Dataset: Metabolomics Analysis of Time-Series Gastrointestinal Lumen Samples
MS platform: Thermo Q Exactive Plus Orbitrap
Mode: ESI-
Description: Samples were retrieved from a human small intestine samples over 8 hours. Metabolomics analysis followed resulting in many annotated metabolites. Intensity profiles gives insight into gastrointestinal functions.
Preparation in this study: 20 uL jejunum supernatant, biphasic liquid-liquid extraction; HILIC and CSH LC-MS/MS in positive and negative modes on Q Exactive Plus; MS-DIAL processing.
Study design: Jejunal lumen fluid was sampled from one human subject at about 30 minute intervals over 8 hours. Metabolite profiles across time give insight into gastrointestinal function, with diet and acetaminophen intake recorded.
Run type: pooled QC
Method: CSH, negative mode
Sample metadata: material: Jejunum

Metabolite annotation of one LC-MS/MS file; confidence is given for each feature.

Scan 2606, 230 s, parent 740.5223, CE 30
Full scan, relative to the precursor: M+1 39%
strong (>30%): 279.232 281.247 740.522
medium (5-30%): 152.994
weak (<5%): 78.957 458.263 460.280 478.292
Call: Likely formula C41H76NO8P ([M-H]-, ion C41H75NO8P-). Confidence 1.00.
Peak assignments: 152.994: C3H6O5P-; 279.232: C18H31O2-; 281.247: C18H33O2-; 740.522: C41H75NO8P- precursor

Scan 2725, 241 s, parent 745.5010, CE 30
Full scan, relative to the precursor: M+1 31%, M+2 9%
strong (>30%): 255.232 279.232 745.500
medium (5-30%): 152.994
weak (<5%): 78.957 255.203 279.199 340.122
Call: PG 16:0_18:2, C40H75O10P, [M-H]-; phosphatidylglycerol (or its isomer BMP) by its class-specific fragments. Chain lengths come from the fragments; sn-positions and double-bond positions are open.
Peak assignments: 152.994: C3H6O5P-; 255.232: C16H31O2-; 279.232: C18H31O2-; 745.500: C40H74O10P- precursor

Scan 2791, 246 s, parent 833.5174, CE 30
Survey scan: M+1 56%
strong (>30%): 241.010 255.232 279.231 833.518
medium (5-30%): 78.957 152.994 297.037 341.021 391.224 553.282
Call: PI 16:0_18:2, C43H79O13P, [M-H]-; phosphatidylinositol by its class-specific fragments.
Peak assignments: 152.994: C3H6O5P-; 241.010: C6H10O8P-; 255.232: C16H31O2-; 279.231: C18H31O2-; 833.518: C43H78O13P- precursor

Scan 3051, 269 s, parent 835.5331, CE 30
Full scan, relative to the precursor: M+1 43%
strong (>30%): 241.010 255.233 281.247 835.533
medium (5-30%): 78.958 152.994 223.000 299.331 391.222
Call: Fragments are those of a phosphatidylinositol. Mass fits PI 16:0_18:1, C43H81O13P, as [M-H]-.
Peak assignments: 152.994: C3H6O5P-; 223.000: C6H8O7P-; 241.010: C6H10O8P-; 255.233: C16H31O2-; 281.247: C18H33O2-; 299.331: C20H43O-; 391.222: C19H36O6P-; 835.533: C43H80O13P- precursor

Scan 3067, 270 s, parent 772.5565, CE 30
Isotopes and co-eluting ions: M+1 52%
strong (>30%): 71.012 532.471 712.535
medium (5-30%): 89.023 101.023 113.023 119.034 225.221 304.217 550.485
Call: Lipid HexCer 34:2;O3 (C40H75NO9, [M+CH3COO]-); chains and positions are not fixed. Confidence 0.95.
Peak assignments: 89.023: C3H5O3-; 101.023: C4H5O3-; 119.034: C4H7O4-; 225.221: C15H29O-; 304.217: C23H28-•; 532.471: C34H62NO3-; 712.535: C40H74NO9-

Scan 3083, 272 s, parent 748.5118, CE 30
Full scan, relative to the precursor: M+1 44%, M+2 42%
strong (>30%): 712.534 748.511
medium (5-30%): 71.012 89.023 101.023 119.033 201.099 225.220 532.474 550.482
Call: Likely formula C40H75NO9 ([M+Cl]-, ion C40H75ClNO9-). Likely class: Sphingolipids. Confidence 0.94.
Peak assignments: 101.023: C4H5O3-; 119.033: C4H7O4-; 225.220: C15H29O-; 532.474: C36H65Cl-•; 550.482: C34H64NO4-; 712.534: C40H74NO9-; 748.511: C40H75ClNO9- precursor

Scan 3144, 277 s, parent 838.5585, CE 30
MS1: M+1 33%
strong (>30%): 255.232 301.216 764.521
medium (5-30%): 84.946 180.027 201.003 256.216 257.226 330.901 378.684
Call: Level 3: PC 16:0_20:5 | C44H78NO8P | [M+CH3COO]-.
Peak assignments: 201.003: C7H5O7-; 255.232: C16H31O2-; 257.226: C19H29-; 301.216: C20H29O2-; 764.521: C43H75NO8P-

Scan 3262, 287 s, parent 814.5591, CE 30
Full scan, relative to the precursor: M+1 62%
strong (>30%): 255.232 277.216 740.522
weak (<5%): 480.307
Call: Likely formula C42H78NO8P ([M+CH3COO]-, ion C44H81NO10P-). Confidence 1.00.
Peak assignments: 255.232: C16H31O2-; 277.216: C18H29O2-; 740.522: C41H75NO8P-

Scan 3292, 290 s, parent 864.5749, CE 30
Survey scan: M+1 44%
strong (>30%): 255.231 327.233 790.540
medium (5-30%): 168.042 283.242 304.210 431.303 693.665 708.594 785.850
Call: Head-group and chain ions give phosphatidylcholine: PC 16:0_22:6, C46H80NO8P, [M+CH3COO]-.
Peak assignments: 168.042: C4H11NO4P-; 255.231: C16H31O2-; 283.242: C21H31-; 304.210: C15H30NO5-; 327.233: C22H31O2-

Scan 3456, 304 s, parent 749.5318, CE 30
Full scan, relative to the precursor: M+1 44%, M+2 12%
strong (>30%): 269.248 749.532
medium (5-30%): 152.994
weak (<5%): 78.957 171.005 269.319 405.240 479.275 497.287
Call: PG 17:0_17:0, C40H79O10P, [M-H]-; phosphatidylglycerol (or its isomer BMP) by its class-specific fragments.
Peak assignments: 152.994: C3H6O5P-; 269.248: C17H33O2-; 749.532: C40H78O10P- precursor

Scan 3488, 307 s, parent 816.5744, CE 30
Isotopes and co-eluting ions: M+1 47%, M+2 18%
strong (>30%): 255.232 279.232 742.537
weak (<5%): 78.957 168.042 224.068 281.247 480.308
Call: Fragments are those of a phosphatidylcholine. Mass fits PC 16:0_18:2, C42H80NO8P, as [M+CH3COO]-. Chain lengths come from the fragments; sn-positions and double-bond positions are open.
Peak assignments: 255.232: C16H31O2-; 279.232: C18H31O2-; 742.537: C41H77NO8P-

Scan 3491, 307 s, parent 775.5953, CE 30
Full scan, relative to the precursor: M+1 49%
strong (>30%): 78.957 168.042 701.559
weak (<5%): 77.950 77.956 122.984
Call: Likely formula C40H81N2O6P ([M+CH3COO]-, ion C42H84N2O8P-). Likely class: Sphingolipids. Confidence 1.00.
Peak assignments: 168.042: C4H11NO4P-; 701.559: C39H78N2O6P-

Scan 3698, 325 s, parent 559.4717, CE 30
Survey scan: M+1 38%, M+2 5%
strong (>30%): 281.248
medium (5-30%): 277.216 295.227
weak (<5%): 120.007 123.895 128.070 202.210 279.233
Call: Ion formula C36H63O4-; adduct and structure open. Confidence 1.00.
Peak assignments: 277.216: C18H29O2-; 281.248: C18H33O2-; 295.227: C18H31O3-

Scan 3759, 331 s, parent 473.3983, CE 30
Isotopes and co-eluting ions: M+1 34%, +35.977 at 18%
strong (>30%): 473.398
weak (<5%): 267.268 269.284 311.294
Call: Ion formula C31H53O3-; adduct and structure open. Likely class: Fatty Acyls. May be an in-source fragment. Confidence 0.99.
Peak assignments: 267.268: C18H35O-; 269.284: C18H37O-; 311.294: C20H39O2-; 473.398: C31H53O3- precursor

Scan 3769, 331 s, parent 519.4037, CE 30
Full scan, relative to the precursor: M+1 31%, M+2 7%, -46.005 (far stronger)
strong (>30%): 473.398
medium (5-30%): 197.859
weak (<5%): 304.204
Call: Ion formula C32H55O5-; adduct and structure open. Confidence 0.95.
Peak assignments: 473.398: C31H53O3-

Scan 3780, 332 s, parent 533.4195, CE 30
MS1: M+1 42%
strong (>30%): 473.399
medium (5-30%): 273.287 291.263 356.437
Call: Ion formula C33H57O5-; adduct and structure open. Confidence 0.95.
Peak assignments: 473.399: C31H53O3-

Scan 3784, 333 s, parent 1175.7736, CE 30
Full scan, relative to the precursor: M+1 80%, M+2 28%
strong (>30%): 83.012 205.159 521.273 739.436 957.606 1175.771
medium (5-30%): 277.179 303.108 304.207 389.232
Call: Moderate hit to Antioxidant 1010, CC(C)(C)c1cc(CCC(=O)OCC(COC(=O)CCc2cc(C(C)(C)C)c(O)c(C(C)(C)C)c2)(COC(=O)CCc2cc(C(C)(C)C)c(O)c(C(C)(C)C)c2)COC(=O)CCc2cc(C(C)(C)C)c(O)c(C(C)(C)C)c2)cc(C(C)(C)C)c1O; C73H108O12 as [M-H]-. The formula is firmer than the structure.
Peak assignments: 205.159: C14H21O-; 277.179: C17H25O3-; 389.232: C23H33O5-; 957.606: C58H85O11-; 1175.771: C73H107O12- precursor

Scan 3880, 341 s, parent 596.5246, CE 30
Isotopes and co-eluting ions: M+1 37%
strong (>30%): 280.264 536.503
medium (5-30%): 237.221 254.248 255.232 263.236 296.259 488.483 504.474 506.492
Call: C34H67NO3, seen as [M+CH3COO]-: Cer 34:1;O2. Sum composition; the individual chains are not resolved.
Peak assignments: 237.221: C16H29O-; 254.248: C16H32NO-; 255.232: C16H31O2-; 263.236: C18H31O-; 280.264: C18H34NO-; 296.259: C18H34NO2-; 488.483: C33H62NO-; 504.474: C33H62NO2-; 506.492: C33H64NO2-; 536.503: C34H66NO3-

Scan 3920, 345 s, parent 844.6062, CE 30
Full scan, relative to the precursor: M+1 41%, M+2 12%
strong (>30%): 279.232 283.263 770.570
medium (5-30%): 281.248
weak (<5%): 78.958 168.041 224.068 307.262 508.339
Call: PC 18:0_18:2, C44H84NO8P, [M+CH3COO]-; phosphatidylcholine by its class-specific fragments.
Peak assignments: 279.232: C18H31O2-; 281.248: C18H33O2-; 283.263: C18H35O2-

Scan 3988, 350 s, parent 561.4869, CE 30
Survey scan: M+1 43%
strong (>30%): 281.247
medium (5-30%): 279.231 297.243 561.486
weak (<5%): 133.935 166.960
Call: Ion formula C36H65O4-; adduct and structure open. Confidence 1.00.
Peak assignments: 279.231: C18H31O2-; 281.247: C18H33O2-; 297.243: C18H33O3-; 561.486: C36H65O4- precursor

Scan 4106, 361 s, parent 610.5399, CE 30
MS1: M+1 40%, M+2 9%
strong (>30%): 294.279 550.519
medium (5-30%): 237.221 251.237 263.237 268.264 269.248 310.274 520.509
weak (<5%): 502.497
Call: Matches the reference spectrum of Cer 35:1;O2: C35H69NO3, ion [M+CH3COO]-. Compound class: ceramide.
Peak assignments: 237.221: C16H29O-; 251.237: C17H31O-; 263.237: C18H31O-; 269.248: C17H33O2-; 294.279: C19H36NO-; 550.519: C35H68NO3-

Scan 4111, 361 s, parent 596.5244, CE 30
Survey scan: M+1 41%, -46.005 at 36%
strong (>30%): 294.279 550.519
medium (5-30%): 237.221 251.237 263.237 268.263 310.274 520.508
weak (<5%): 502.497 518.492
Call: [M+HCOO]- of Cer 35:1;O2, C35H69NO3; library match, given at the level the spectrum supports.
Peak assignments: 237.221: C16H29O-; 251.237: C17H31O-; 263.237: C18H31O-; 268.263: C17H34NO-; 294.279: C19H36NO-; 310.274: C19H36NO2-; 502.497: C34H64NO-; 550.519: C35H68NO3-

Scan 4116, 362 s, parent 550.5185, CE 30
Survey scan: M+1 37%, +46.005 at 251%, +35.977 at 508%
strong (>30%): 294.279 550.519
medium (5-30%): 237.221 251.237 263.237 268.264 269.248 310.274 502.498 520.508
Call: C35H69NO3, seen as [M-H]-: Cer 35:1;O2. Co-elutes with 4106, which gives this ion as a fragment: possibly formed in the source.
Peak assignments: 237.221: C16H29O-; 251.237: C17H31O-; 263.237: C18H31O-; 268.264: C17H34NO-; 269.248: C17H33O2-; 294.279: C19H36NO-; 310.274: C19H36NO2-; 502.498: C34H64NO-; 520.508: C34H66NO2-; 550.519: C35H68NO3- precursor

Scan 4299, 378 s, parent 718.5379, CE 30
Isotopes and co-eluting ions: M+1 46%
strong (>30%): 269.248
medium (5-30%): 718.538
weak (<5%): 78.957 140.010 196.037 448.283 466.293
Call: [M-H]- of PE 17:0_17:0, C39H78NO8P (rule-based lipid annotation).
Peak assignments: 269.248: C17H33O2-; 718.538: C39H77NO8P- precursor

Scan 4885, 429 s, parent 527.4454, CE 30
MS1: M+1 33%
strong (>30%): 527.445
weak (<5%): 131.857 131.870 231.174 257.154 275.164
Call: Likely formula C35H60O3 ([M-H]-, ion C35H59O3-). Confidence 0.95.
Possible structures for C35H60O3 [M-H]- (probability): CCCCCCCCCCCCCCCCCCOC(=O)C=Cc1cc(C(C)(C)C)c(O)c(C(C)(C)C)c1: 0.45; CCCCCCCCCCCCCCCCCCOC(=O)C=Cc1cc(C(C)(C)C)cc(C(C)(C)C)c1O: 0.08; octadecyl 2-(3,5-ditert-butyl-2-hydroxyphenyl)prop-2-enoate, C=C(C(=O)OCCCCCCCCCCCCCCCCCC)c1cc(C(C)(C)C)cc(C(C)(C)C)c1O: 0.04; other: 0.43
Peak assignments: 231.174: C16H23O-; 257.154: C17H21O2-; 275.164: C17H23O3-; 527.445: C35H59O3- precursor

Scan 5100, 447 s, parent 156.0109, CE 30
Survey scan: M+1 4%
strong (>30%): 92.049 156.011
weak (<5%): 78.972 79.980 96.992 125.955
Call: No annotation.

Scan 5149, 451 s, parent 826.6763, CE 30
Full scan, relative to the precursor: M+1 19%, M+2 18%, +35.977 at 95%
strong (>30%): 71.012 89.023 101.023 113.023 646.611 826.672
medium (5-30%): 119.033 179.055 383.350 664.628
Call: Lipid HexCer 42:1;O3 (C48H93NO9, [M-H]-); chains and positions are not fixed. Confidence 0.92.
Peak assignments: 101.023: C4H5O3-; 113.023: C5H5O3-; 119.033: C4H7O4-; 179.055: C6H11O6-; 383.350: C24H47O3-; 646.611: C42H80NO3-; 826.672: C48H92NO9- precursor

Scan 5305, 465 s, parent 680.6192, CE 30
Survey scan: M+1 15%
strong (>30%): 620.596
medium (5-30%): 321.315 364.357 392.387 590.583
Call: Ion formula C42H82NO5-; adduct and structure open. Likely class: Sphingolipids. Confidence 1.00.
Peak assignments: 321.315: C22H41O-; 364.357: C24H46NO-; 392.387: C26H50NO-; 590.583: C39H76NO2-; 620.596: C40H78NO3-
